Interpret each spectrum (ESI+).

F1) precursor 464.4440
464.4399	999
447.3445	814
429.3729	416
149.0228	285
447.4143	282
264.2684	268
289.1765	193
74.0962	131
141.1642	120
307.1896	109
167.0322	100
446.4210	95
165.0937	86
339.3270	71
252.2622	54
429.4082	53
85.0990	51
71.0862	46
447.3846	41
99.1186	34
Assigned ions: 264.2684 C18H34N+, 74.0962 C4H12N+. Level 3: Cer 18:1;O2/12:0 | C30H59NO3 | [M+H-H2O]+. Eluted at 332 s.

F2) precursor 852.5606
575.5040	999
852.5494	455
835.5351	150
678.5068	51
Peaks explained: 835.5351 C43H80O13P+, 678.5068 C36H73NO8P+, 575.5040 C37H67O4+. Likely formula C43H79O13P ([M+NH4]+, ion C43H83NO13P+). Likely class: Glycerophospholipids. Eluted at 318 s.

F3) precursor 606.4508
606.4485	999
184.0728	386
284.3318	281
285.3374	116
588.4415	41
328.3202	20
Main product ions: 588.4415 C32H63NO6P+, 328.3202 C20H42NO2+, 284.3318 C19H42N+, 184.0728 C5H15NO4P+. Likely formula C32H64NO7P ([M+H]+, ion C32H65NO7P+). Likely class: Glycerophospholipids. Eluted at 245 s.

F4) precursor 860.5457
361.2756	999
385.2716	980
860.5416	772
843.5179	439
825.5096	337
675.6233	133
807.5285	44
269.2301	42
Peaks explained: 843.5179 C48H76O10P+, 825.5096 C48H74O9P+. The ion is C48H79NO10P+. Eluted at 281 s.

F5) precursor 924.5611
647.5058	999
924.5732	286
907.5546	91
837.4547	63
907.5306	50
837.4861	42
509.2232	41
Peaks explained: 907.5306 C49H80O13P+, 837.4547 C44H70O13P+. The ion is C49H83NO13P+. Likely class: Glycerophospholipids. Eluted at 295 s.

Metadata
Sample origin: Mus musculus
Treatment: high-fat diet plus streptozotocin
Material: dorsal root ganglia
Time: 24 weeks of age
Strain: C57BL/6
Data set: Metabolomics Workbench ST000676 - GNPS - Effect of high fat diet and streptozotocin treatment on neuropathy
